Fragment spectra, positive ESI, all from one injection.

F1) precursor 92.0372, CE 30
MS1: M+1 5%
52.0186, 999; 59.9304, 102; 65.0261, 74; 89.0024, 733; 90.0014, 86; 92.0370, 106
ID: Unassigned. Elutes at 19.0 min.

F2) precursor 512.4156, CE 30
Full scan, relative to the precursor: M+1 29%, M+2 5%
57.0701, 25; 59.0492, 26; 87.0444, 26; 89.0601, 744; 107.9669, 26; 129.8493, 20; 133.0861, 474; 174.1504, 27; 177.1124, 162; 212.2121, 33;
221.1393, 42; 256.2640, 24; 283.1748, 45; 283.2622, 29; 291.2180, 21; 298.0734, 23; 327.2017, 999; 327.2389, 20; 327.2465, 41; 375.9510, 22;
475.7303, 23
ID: Likely formula C26H54O8 ([M+NH4]+, ion C26H58NO8+). Likely class: Organooxygen compounds. Elutes at 19.0 min.
Chance of each structure for C26H54O8 [M+NH4]+: Dodecylheptaglycol, CCCCCCCCCCCCOCCOCCOCCOCCOCCOCCOCCO (0.30) | CCCCCCCCCCC(C)OCCOCCOCCOCCOCCOCCOCCO (in silico) (0.05) | not listed (0.65)
Fragment ions: m/z 89.0601 C4H9O2+ | m/z 133.0861 C6H13O3+ | m/z 177.1124 C8H17O4+ | m/z 221.1393 C10H21O5+ | m/z 283.1748 C12H27O7+ | m/z 327.2017 C14H31O8+

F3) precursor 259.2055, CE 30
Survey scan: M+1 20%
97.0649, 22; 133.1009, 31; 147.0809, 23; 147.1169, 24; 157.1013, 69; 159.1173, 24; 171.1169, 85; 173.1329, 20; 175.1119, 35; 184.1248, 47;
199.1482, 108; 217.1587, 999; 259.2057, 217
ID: Composition C18H27O+; not identified further. Elutes at 19.0 min.
Fragment ions: m/z 157.1013 C12H13+ | m/z 171.1169 C13H15+ loss of C5H12O | m/z 199.1482 C15H19+ loss of C3H8O | m/z 217.1587 C15H21O+ loss of C3H6 | m/z 259.2057 precursor

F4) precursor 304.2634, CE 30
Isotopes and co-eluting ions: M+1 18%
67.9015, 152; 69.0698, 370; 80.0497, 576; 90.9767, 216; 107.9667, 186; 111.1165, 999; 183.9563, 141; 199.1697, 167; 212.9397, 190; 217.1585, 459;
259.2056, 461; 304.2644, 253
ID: Composition C20H34NO+; not identified further. Elutes at 19.0 min.
Fragment ions: m/z 69.0698 C5H9+ | m/z 80.0497 C5H6N+ | m/z 111.1165 C8H15+ | m/z 217.1585 C15H21O+ loss of C5H13N | m/z 259.2056 C18H27O+ loss of C2H7N | m/z 304.2644 precursor

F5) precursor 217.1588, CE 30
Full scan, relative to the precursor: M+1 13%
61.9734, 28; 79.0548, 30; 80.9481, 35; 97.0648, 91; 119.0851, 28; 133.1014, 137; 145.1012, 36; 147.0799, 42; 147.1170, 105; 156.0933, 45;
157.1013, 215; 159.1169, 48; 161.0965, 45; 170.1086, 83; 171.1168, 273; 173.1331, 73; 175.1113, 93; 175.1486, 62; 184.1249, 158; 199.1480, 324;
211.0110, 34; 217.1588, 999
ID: Composition C15H21O+; not identified further. Co-elutes with F3, which gives this ion as a fragment: possibly formed in the source. Elutes at 19.1 min.
Fragment ions: m/z 79.0548 C6H7+ | m/z 97.0648 C6H9O+ | m/z 119.0851 C9H11+ loss of C6H10O | m/z 133.1014 C10H13+ loss of C5H8O | m/z 145.1012 C11H13+ loss of C4H8O | m/z 147.0799 C10H11O+ loss of C5H10 | m/z 147.1170 C11H15+ loss of C4H6O | m/z 156.0933 C12H12+• | m/z 157.1013 C12H13+ loss of C3H8O | m/z 159.1169 C12H15+ loss of C3H6O | m/z 161.0965 C11H13O+ loss of C4H8 | m/z 170.1086 C13H14+• | m/z 171.1168 C13H15+ loss of C2H6O | m/z 173.1331 C13H17+ loss of C2H4O | m/z 175.1113 C12H15O+ loss of C3H6 | m/z 175.1486 C13H19+ loss of C2H2O | m/z 184.1249 C14H16+• | m/z 199.1480 C15H19+ loss of H2O | m/z 217.1588 precursor

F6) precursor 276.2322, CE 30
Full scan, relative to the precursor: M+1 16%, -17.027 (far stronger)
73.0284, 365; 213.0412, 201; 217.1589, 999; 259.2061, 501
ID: Composition C18H30NO+; not identified further. Elutes at 19.1 min.
Fragment ions: m/z 217.1589 C15H21O+ loss of C3H9N | m/z 259.2061 C18H27O+ loss of NH3

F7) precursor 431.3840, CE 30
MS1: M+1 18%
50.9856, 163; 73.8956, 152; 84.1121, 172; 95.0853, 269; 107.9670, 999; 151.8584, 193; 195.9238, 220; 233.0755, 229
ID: Not annotated. Elutes at 19.1 min.

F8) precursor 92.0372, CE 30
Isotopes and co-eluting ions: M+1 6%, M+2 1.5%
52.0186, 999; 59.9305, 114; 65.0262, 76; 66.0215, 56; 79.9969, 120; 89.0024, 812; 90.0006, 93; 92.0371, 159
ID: Unassigned. Elutes at 19.2 min.

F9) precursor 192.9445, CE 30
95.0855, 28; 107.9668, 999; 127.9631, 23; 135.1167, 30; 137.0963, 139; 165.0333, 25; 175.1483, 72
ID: Not annotated. Elutes at 19.2 min.

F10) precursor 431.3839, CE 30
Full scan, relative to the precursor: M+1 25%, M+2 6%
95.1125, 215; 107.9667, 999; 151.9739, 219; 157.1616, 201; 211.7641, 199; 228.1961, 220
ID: Unknown. Elutes at 19.2 min.

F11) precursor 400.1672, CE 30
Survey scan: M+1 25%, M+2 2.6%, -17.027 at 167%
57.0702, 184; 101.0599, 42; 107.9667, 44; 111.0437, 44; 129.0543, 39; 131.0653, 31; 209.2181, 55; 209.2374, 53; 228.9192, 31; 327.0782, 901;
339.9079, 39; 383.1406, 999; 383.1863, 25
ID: Composition C22H27NO4P+; not identified further. Another ion of the same compound would help confirm this. Elutes at 19.2 min.
Fragment ions: m/z 57.0702 C4H9+ | m/z 327.0782 C18H16O4P+ loss of C4H11N | m/z 383.1406 C22H24O4P+ loss of NH3

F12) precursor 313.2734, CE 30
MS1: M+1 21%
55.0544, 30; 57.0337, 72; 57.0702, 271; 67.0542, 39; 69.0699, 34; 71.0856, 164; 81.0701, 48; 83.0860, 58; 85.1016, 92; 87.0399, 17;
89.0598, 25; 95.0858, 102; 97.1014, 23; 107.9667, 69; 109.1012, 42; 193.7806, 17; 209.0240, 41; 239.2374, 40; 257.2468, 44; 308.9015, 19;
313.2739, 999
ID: Composition C19H37O3+; not identified further. Likely class: Glycerolipids. Elutes at 19.3 min.
Fragment ions: m/z 55.0544 C4H7+ | m/z 57.0337 C3H5O+ | m/z 57.0702 C4H9+ | m/z 67.0542 C5H7+ | m/z 69.0699 C5H9+ | m/z 71.0856 C5H11+ | m/z 81.0701 C6H9+ | m/z 83.0860 C6H11+ | m/z 85.1016 C6H13+ | m/z 95.0858 C7H11+ | m/z 97.1014 C7H13+ | m/z 109.1012 C8H13+ | m/z 239.2374 C16H31O+ loss of C3H6O2 | m/z 257.2468 C16H33O2+ loss of C3H4O | m/z 313.2739 precursor

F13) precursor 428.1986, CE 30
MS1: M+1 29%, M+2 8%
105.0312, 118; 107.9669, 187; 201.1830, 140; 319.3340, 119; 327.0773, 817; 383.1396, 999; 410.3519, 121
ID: Unknown. Elutes at 19.3 min.

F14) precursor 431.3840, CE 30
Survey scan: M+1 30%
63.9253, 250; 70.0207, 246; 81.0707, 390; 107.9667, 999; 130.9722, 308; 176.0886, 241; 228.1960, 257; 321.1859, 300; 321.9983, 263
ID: Unknown. Elutes at 19.3 min.

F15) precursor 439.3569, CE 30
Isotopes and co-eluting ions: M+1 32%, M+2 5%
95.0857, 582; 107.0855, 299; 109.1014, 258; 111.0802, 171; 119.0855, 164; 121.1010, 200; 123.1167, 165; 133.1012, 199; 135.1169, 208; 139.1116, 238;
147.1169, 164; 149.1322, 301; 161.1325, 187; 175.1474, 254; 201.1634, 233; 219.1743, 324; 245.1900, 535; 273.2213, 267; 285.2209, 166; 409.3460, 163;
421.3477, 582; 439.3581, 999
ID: Composition C30H47O2+; not identified further. Elutes at 19.3 min.
Fragment ions: m/z 95.0857 C7H11+ | m/z 107.0855 C8H11+ | m/z 109.1014 C8H13+ | m/z 111.0802 C7H11O+ | m/z 119.0855 C9H11+ | m/z 121.1010 C9H13+ | m/z 123.1167 C9H15+ | m/z 133.1012 C10H13+ | m/z 135.1169 C10H15+ | m/z 139.1116 C9H15O+ | m/z 147.1169 C11H15+ | m/z 149.1322 C11H17+ | m/z 161.1325 C12H17+ | m/z 175.1474 C13H19+ | m/z 201.1634 C15H21+ | m/z 219.1743 C15H23O+ | m/z 245.1900 C17H25O+ | m/z 273.2213 C19H29O+ | m/z 285.2209 C20H29O+ | m/z 409.3460 C29H45O+ loss of CH2O | m/z 421.3477 C30H45O+ loss of H2O | m/z 439.3581 precursor

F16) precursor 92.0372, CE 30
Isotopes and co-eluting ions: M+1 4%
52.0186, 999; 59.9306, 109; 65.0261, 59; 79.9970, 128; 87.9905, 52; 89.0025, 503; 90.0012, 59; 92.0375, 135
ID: Unassigned. Elutes at 19.3 min.

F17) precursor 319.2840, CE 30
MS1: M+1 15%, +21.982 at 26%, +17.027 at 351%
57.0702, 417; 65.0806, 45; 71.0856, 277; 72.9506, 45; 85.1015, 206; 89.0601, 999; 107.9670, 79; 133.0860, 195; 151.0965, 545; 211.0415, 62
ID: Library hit: Triethylene Glycol Monododecyl Ether; C18H38O4; [M+H]+; C(CCCCCCCC)CCCOCCOCCOCCO. Chain isomers are possible. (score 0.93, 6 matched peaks). Elutes at 19.4 min.
Fragment ions: m/z 57.0702 C4H9+ | m/z 71.0856 C5H11+ | m/z 85.1015 C6H13+ | m/z 151.0965 C6H15O4+

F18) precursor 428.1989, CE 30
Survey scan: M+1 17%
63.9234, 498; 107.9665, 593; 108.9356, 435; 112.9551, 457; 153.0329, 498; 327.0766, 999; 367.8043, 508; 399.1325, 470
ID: No annotation. Elutes at 19.4 min.

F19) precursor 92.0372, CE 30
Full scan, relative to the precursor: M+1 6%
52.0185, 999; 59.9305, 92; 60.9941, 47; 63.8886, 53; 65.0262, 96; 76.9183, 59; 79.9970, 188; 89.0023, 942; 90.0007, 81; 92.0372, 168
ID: No confident match or formula. Elutes at 19.4 min.

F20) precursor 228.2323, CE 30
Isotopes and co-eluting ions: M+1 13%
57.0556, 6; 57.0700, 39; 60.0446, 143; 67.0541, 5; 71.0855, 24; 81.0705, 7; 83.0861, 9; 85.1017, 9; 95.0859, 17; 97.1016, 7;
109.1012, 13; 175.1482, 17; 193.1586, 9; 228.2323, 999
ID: Composition C14H30NO+; not identified further. Elutes at 19.4 min.
Chance of each structure for C14H29NO [M+H]+: N-dodecylacetamide, CCCCCCCCCCCCNC(C)=O (0.13) | not listed (0.87)
Fragment ions: m/z 57.0700 C4H9+ | m/z 60.0446 C2H6NO+ | m/z 71.0855 C5H11+ | m/z 81.0705 C6H9+ | m/z 83.0861 C6H11+ | m/z 85.1017 C6H13+ | m/z 95.0859 C7H11+ | m/z 97.1016 C7H13+ | m/z 109.1012 C8H13+ | m/z 228.2323 precursor

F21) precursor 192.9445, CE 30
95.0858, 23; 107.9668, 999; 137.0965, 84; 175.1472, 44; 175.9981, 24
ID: Unassigned. Elutes at 19.4 min.

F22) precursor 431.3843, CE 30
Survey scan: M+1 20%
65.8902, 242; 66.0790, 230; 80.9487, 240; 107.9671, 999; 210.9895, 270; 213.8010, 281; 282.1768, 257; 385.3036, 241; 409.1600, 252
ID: No annotation. Elutes at 19.5 min.

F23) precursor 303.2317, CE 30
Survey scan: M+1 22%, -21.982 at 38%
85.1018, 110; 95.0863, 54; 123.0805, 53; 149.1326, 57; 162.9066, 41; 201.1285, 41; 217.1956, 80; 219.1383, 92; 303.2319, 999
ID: Composition C20H31O2+; not identified further. Elutes at 19.5 min.
Chance of each structure for C20H30O2 [M+H]+: CC(C)C(C)(C)OC(=O)CC1CC2CC1C1C3C=CC(C3)C21 (0.32) | hexyl 2-(4-tetracyclo[6.2.1.13,6.02,7]dodec-9-enyl)acetate, CCCCCCOC(=O)CC1CC2CC1C1C3C=CC(C3)C21 (0.10) | CCCCCCOC(=O)C1(C)CC2CC1C1C3C=CC(C3)C21 (0.08) | CCC(CC)COC(=O)C1(C)CC2CC1C1C3C=CC(C3)C21 (0.06) | not listed (0.44)
Fragment ions: m/z 85.1018 C6H13+ | m/z 95.0863 C7H11+ | m/z 123.0805 C8H11O+ | m/z 149.1326 C11H17+ | m/z 201.1285 C14H17O+ | m/z 217.1956 C16H25+ loss of C4H6O2 | m/z 219.1383 C14H19O2+ loss of C6H12 | m/z 303.2319 precursor

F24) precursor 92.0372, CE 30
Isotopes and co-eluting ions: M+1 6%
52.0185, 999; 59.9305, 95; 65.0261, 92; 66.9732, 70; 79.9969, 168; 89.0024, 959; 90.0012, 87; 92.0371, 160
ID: Unassigned. Elutes at 19.6 min.

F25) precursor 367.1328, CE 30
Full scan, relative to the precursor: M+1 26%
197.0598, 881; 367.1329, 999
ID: Likely formula C25H18O3 ([M+H]+, ion C25H19O3+). Likely class: Benzene and substituted derivatives. Elutes at 19.6 min.
Chance of each structure for C25H18O3 [M+H]+: bis(4-phenoxyphenyl)methanone, O=C(c1ccc(Oc2ccccc2)cc1)c1ccc(Oc2ccccc2)cc1 (0.46) | bis[4-(4-hydroxyphenyl)phenyl]methanone, O=C(c1ccc(-c2ccc(O)cc2)cc1)c1ccc(-c2ccc(O)cc2)cc1 (0.03) | not listed (0.51)
Fragment ions: m/z 197.0598 C13H9O2+ | m/z 367.1329 precursor

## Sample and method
Mass spectrometer: Thermo Q Exactive Orbitrap
Run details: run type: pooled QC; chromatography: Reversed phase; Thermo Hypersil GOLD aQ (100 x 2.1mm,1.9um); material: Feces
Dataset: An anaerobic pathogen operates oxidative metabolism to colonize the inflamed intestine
